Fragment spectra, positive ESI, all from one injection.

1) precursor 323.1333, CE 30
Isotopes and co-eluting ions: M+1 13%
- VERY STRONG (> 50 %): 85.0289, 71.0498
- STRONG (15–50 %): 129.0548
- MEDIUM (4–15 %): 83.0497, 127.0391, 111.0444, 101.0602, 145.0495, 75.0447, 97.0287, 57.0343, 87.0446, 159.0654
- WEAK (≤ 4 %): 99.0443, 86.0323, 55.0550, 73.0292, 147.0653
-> The ion is C13H23O9+. RT = 712 s.
Possible structures for C13H24O10 [M+H-H2O]+ (probability): methyl 2-O-fucopyranosyl-galactoside, COC1OC(CO)C(O)C(O)C1OC1OC(C)C(O)C(O)C1O 6%; COC1C(O)C(CO)OC(O)C1OC1OC(C)C(O)C(O)C1O 6%; none of these 88%
Annotated peaks: 57.0343 C3H5O+; 71.0498 C4H7O+; 75.0447 C3H7O2+; 83.0497 C5H7O+; 85.0289 C4H5O2+; 87.0446 C4H7O2+; 97.0287 C5H5O2+; 101.0602 C5H9O2+; 111.0444 C6H7O2+; 127.0391 C6H7O3+ (C7H16O6 lost); 129.0548 C6H9O3+ (C7H14O6 lost); 145.0495 C6H9O4+ (C7H14O5 lost); 159.0654 C7H11O4+ (C6H12O5 lost)

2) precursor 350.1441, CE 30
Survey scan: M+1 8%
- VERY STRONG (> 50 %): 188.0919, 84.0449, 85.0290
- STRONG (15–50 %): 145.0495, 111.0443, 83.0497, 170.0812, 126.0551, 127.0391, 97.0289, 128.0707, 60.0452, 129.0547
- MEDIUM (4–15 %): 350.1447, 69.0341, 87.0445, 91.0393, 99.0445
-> The ion is C14H24NO9+. RT = 713 s.
Annotated peaks: 60.0452 C2H6NO+; 69.0341 C4H5O+; 83.0497 C5H7O+; 84.0449 C4H6NO+; 85.0290 C4H5O2+; 87.0445 C4H7O2+; 91.0393 C3H7O3+; 97.0289 C5H5O2+; 99.0445 C5H7O2+; 111.0443 C6H7O2+; 126.0551 C6H8NO2+; 127.0391 C6H7O3+; 128.0707 C6H10NO2+; 129.0547 C6H9O3+; 145.0495 C6H9O4+; 170.0812 C8H12NO3+ (C6H12O6 lost); 188.0919 C8H14NO4+ (C6H10O5 lost); 350.1447 C14H24NO9+ precursor

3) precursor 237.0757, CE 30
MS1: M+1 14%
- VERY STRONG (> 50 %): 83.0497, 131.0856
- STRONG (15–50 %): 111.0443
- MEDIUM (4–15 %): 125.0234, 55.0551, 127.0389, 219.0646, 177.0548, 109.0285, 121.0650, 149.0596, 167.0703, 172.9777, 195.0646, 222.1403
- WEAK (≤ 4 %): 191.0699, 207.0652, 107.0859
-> The ion is C12H13O5+. RT = 713 s.
Annotated peaks: 55.0551 C4H7+ (C8H6O5 lost); 83.0497 C5H7O+ (C7H6O4 lost); 109.0285 C6H5O2+ (C6H8O3 lost); 111.0443 C6H7O2+ (C6H6O3 lost); 121.0650 C8H9O+ (C4H4O4 lost); 125.0234 C6H5O3+ (C6H8O2 lost); 127.0389 C6H7O3+ (C6H6O2 lost); 131.0856 C10H11+ (C2H2O5 lost); 149.0596 C9H9O2+ (C3H4O3 lost); 167.0703 C9H11O3+ (C3H2O2 lost); 177.0548 C10H9O3+ (C2H4O2 lost)

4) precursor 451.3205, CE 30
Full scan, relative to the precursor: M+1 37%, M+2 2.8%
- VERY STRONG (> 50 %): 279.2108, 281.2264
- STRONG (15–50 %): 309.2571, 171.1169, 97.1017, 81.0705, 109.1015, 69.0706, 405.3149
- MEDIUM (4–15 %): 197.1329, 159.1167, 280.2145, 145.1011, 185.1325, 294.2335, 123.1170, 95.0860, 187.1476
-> Ion formula probably C30H43O3+. RT = 717 s.
Annotated peaks: 69.0706 C5H9+; 81.0705 C6H9+; 95.0860 C7H11+; 97.1017 C7H13+; 109.1015 C8H13+; 123.1170 C9H15+; 145.1011 C11H13+; 159.1167 C12H15+; 171.1169 C13H15+; 185.1325 C14H17+; 197.1329 C15H17+; 279.2108 C21H27+ (C9H16O3 lost); 281.2264 C21H29+ (C9H14O3 lost); 405.3149 C29H41O+ (CH2O2 lost)

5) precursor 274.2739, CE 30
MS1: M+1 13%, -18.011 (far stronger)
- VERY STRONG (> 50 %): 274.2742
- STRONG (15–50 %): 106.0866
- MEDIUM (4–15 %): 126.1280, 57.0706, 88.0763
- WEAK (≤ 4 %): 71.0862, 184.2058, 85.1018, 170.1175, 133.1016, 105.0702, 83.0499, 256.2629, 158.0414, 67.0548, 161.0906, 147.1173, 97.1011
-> The ion is C16H36NO2+. RT = 719 s.
Annotated peaks: 57.0706 C4H9+; 71.0862 C5H11+; 83.0499 C5H7O+ (C11H29NO lost); 85.1018 C6H13+ (C10H23NO2 lost); 184.2058 C12H26N+ (C4H10O2 lost); 274.2742 C16H36NO2+ precursor

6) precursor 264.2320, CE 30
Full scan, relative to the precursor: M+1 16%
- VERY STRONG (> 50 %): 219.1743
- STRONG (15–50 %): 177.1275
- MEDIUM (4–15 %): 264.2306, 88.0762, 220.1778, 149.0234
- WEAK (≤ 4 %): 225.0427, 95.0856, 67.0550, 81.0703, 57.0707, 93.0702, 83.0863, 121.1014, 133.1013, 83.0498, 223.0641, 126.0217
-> The ion is C17H30NO+. RT = 721 s.
Annotated peaks: 88.0762 C4H10NO+ (C13H20 lost); 177.1275 C12H17O+ (C5H13N lost); 219.1743 C15H23O+ (C2H7N lost); 264.2306 C17H30NO+ precursor

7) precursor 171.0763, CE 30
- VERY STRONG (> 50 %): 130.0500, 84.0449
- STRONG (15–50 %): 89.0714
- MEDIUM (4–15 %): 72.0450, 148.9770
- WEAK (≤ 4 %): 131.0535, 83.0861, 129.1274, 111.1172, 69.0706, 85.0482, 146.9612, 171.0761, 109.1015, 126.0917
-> The ion is C7H11N2O3+. RT = 722 s.
Possible structures for C7H12N2O4 [M+H-H2O]+ (probability): Aceglutamide, CC(=O)NC(CCC(N)=O)C(=O)O 30%; none of these 70%
Annotated peaks: 72.0450 C3H6NO+ (C4H5NO2 lost); 84.0449 C4H6NO+ (C3H5NO2 lost); 89.0714 C3H9N2O+ (C4H2O2 lost); 130.0500 C5H8NO3+ (C2H3N lost); 171.0761 C7H11N2O3+ precursor

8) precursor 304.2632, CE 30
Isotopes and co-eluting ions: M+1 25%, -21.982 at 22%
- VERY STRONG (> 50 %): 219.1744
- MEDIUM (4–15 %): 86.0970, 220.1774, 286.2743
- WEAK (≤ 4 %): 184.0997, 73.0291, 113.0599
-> Ion C20H34NO+, likely [M+H]+ of C20H33NO; structure open. RT = 725 s.
Possible structures for C20H33NO [M+H]+ (probability): 2,6-ditert-butyl-4-(piperidin-1-ylmethyl)phenol, CC(C)(C)c1cc(CN2CCCCC2)cc(C(C)(C)C)c1O 39%; 2,6-ditert-butyl-4-[(cyclopentylamino)methyl]phenol, CC(C)(C)c1cc(CNC2CCCC2)cc(C(C)(C)C)c1O 4%; none of these 57%
Annotated peaks: 86.0970 C5H12N+; 219.1744 C15H23O+ (C5H11N lost)

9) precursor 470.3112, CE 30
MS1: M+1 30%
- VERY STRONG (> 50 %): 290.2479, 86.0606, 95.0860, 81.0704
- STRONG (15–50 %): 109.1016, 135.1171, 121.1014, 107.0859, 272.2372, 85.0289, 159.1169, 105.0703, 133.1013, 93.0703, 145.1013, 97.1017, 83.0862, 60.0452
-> The ion is C25H44NO7+. RT = 725 s.
Annotated peaks: 60.0452 C2H6NO+; 81.0704 C6H9+; 83.0862 C6H11+; 85.0289 C4H5O2+; 86.0606 C4H8NO+; 93.0703 C7H9+; 95.0860 C7H11+; 97.1017 C7H13+; 105.0703 C8H9+; 107.0859 C8H11+; 109.1016 C8H13+; 121.1014 C9H13+; 133.1013 C10H13+; 135.1171 C10H15+; 145.1013 C11H13+; 159.1169 C12H15+; 272.2372 C19H30N+ (C6H14O7 lost); 290.2479 C19H32NO+ (C6H12O6 lost)

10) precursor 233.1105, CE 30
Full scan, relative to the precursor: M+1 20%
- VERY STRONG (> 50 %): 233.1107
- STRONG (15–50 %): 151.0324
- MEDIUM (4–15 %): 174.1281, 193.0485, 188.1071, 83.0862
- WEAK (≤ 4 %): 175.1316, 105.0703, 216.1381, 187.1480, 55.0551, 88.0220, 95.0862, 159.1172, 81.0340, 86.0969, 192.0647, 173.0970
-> Ion C13H17N2S+, likely [M+H]+ of C13H16N2S; structure open. RT = 726 s.
Possible structures for C13H16N2S [M+H]+ (probability): N-Cyclohexyl-1,3-benzothiazol-2-amine, c1ccc2sc(NC3CCCCC3)nc2c1 30%; none of these 70%
Annotated peaks: 83.0862 C6H11+ (C7H6N2S lost); 105.0703 C8H9+ (C5H8N2S lost); 151.0324 C7H7N2S+ (C6H10 lost); 174.1281 C12H16N+ (CHNS lost); 233.1107 C13H17N2S+ precursor

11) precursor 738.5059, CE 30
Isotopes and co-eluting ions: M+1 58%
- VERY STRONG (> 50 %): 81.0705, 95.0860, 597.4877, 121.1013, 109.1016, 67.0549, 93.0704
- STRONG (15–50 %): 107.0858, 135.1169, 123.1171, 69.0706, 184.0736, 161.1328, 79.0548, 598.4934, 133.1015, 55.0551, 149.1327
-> The ion is C41H73NO8P+. Likely class: Glycerophospholipids. RT = 727 s.
Annotated peaks: 55.0551 C4H7+; 67.0549 C5H7+; 69.0706 C5H9+; 79.0548 C6H7+; 81.0705 C6H9+; 93.0704 C7H9+; 95.0860 C7H11+; 107.0858 C8H11+; 109.1016 C8H13+; 121.1013 C9H13+; 123.1171 C9H15+; 133.1015 C10H13+; 135.1169 C10H15+; 149.1327 C11H17+; 161.1328 C12H17+; 184.0736 C5H15NO4P+

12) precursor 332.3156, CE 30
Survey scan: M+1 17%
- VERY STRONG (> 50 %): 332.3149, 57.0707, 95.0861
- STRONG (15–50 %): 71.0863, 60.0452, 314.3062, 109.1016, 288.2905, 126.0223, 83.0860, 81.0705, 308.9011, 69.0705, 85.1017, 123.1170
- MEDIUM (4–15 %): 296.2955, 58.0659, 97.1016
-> The ion is C19H42NO3+. RT = 727 s.
Annotated peaks: 57.0707 C4H9+; 69.0705 C5H9+; 71.0863 C5H11+; 81.0705 C6H9+; 83.0860 C6H11+; 85.1017 C6H13+; 95.0861 C7H11+; 97.1016 C7H13+; 109.1016 C8H13+; 123.1170 C9H15+; 288.2905 C17H38NO2+ (C2H4O lost); 296.2955 C19H38NO+ (2 H2O lost); 314.3062 C19H40NO2+ (H2O lost); 332.3149 C19H42NO3+ precursor

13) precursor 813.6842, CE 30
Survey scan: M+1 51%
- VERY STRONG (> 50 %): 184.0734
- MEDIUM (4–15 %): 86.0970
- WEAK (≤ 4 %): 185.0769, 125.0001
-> [M+H]+ of SM 42:2;O2, C47H93N2O6P. RT = 728 s.
Annotated peaks: 86.0970 C5H12N+; 184.0734 C5H15NO4P+

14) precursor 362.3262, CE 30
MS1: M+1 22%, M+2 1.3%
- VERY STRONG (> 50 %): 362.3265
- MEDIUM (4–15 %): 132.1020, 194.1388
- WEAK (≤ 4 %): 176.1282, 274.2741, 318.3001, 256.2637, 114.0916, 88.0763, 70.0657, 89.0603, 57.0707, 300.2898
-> The ion is C20H44NO4+. Likely class: Organooxygen compounds. RT = 729 s.
Annotated peaks: 57.0707 C4H9+; 70.0657 C4H8N+; 88.0763 C4H10NO+; 114.0916 C6H12NO+; 132.1020 C6H14NO2+; 176.1282 C8H18NO3+ (C12H26O lost); 194.1388 C8H20NO4+ (C12H24 lost); 256.2637 C16H34NO+ (C4H10O3 lost); 274.2741 C16H36NO2+ (C4H8O2 lost); 300.2898 C18H38NO2+ (C2H6O2 lost); 318.3001 C18H40NO3+ (C2H4O lost); 362.3265 C20H44NO4+ precursor

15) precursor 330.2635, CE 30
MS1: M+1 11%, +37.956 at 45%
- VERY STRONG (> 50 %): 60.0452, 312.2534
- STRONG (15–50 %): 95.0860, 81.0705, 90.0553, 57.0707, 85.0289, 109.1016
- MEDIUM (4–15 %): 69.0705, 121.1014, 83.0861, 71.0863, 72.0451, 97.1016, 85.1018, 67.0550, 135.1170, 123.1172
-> The ion is C18H36NO4+. RT = 731 s.
Annotated peaks: 57.0707 C4H9+; 60.0452 C2H6NO+; 67.0550 C5H7+; 69.0705 C5H9+; 71.0863 C5H11+; 72.0451 C3H6NO+; 81.0705 C6H9+; 83.0861 C6H11+; 85.0289 C4H5O2+; 85.1018 C6H13+; 90.0553 C3H8NO2+; 95.0860 C7H11+; 97.1016 C7H13+; 109.1016 C8H13+; 121.1014 C9H13+; 123.1172 C9H15+; 135.1170 C10H15+ (C8H21NO4 lost); 312.2534 C18H34NO3+ (H2O lost)

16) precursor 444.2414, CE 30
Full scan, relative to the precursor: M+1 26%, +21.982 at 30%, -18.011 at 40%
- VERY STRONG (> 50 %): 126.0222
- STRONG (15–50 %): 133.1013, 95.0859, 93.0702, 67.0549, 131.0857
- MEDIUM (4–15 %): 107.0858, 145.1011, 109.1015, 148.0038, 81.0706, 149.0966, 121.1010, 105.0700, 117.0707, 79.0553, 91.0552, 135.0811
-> Ion formula probably C22H38NO6S+. RT = 732 s.
Annotated peaks: 67.0549 C5H7+; 79.0553 C6H7+; 81.0706 C6H9+; 91.0552 C7H7+; 93.0702 C7H9+; 95.0859 C7H11+; 105.0700 C8H9+; 107.0858 C8H11+; 109.1015 C8H13+; 117.0707 C9H9+; 121.1010 C9H13+; 126.0222 C2H8NO3S+; 131.0857 C10H11+; 133.1013 C10H13+; 135.0811 C9H11O+; 145.1011 C11H13+; 149.0966 C10H13O+

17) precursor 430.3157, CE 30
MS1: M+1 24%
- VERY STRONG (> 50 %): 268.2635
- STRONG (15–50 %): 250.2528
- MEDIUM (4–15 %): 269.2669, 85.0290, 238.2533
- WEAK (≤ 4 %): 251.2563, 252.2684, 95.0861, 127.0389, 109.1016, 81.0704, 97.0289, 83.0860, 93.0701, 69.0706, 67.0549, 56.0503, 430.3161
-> The ion is C23H44NO6+. RT = 736 s.
Annotated peaks: 85.0290 C4H5O2+; 238.2533 C16H32N+ (C7H12O6 lost); 250.2528 C17H32N+ (C6H12O6 lost); 268.2635 C17H34NO+ (C6H10O5 lost); 430.3161 C23H44NO6+ precursor

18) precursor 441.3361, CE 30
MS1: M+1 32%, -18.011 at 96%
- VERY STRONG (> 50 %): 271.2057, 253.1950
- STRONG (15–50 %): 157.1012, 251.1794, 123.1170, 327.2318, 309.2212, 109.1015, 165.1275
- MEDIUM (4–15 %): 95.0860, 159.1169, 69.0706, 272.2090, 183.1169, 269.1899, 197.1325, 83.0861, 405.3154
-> The ion is C29H45O3+. RT = 740 s.
Annotated peaks: 69.0706 C5H9+; 83.0861 C6H11+; 95.0860 C7H11+; 109.1015 C8H13+; 123.1170 C9H15+; 157.1012 C12H13+; 159.1169 C12H15+; 165.1275 C11H17O+; 183.1169 C14H15+; 197.1325 C15H17+; 251.1794 C19H23+ (C10H22O3 lost); 253.1950 C19H25+ (C10H20O3 lost); 269.1899 C19H25O+ (C10H20O2 lost); 271.2057 C19H27O+ (C10H18O2 lost); 309.2212 C22H29O+ (C7H16O2 lost); 327.2318 C22H31O2+ (C7H14O lost); 405.3154 C29H41O+ (2 H2O lost)

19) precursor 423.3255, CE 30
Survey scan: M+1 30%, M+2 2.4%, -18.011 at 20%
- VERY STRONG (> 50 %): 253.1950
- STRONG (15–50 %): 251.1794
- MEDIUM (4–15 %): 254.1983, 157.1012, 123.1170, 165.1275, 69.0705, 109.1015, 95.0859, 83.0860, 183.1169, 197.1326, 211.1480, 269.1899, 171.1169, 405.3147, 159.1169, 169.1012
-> The ion is C29H43O2+. RT = 740 s.
Annotated peaks: 69.0705 C5H9+; 83.0860 C6H11+; 95.0859 C7H11+; 109.1015 C8H13+; 123.1170 C9H15+; 157.1012 C12H13+; 159.1169 C12H15+; 165.1275 C11H17O+; 169.1012 C13H13+; 171.1169 C13H15+; 183.1169 C14H15+; 197.1326 C15H17+; 211.1480 C16H19+; 251.1794 C19H23+ (C10H20O2 lost); 253.1950 C19H25+ (C10H18O2 lost); 269.1899 C19H25O+ (C10H18O lost); 405.3147 C29H41O+ (H2O lost)

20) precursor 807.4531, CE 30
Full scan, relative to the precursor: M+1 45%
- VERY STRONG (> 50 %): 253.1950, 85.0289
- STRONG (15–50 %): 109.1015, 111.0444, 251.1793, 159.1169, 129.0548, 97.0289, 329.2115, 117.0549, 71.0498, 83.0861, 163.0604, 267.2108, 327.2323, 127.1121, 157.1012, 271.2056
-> The ion is C43H67O14+. RT = 740 s.
Annotated peaks: 71.0498 C4H7O+; 83.0861 C6H11+; 85.0289 C4H5O2+; 97.0289 C5H5O2+; 109.1015 C8H13+; 111.0444 C6H7O2+; 117.0549 C5H9O3+; 127.1121 C8H15O+; 129.0548 C6H9O3+; 157.1012 C12H13+; 159.1169 C12H15+; 163.0604 C6H11O5+; 251.1793 C19H23+; 253.1950 C19H25+; 267.2108 C20H27+; 271.2056 C19H27O+; 327.2323 C22H31O2+; 329.2115 C21H29O3+

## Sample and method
Species: Mus musculus
Mass spectrometer: Thermo Q Exactive Orbitrap
Sample: material: kidney; strain: C57BL/6; method: positive mode; time: day 21 after surgery; treatment: sham surgery
Study: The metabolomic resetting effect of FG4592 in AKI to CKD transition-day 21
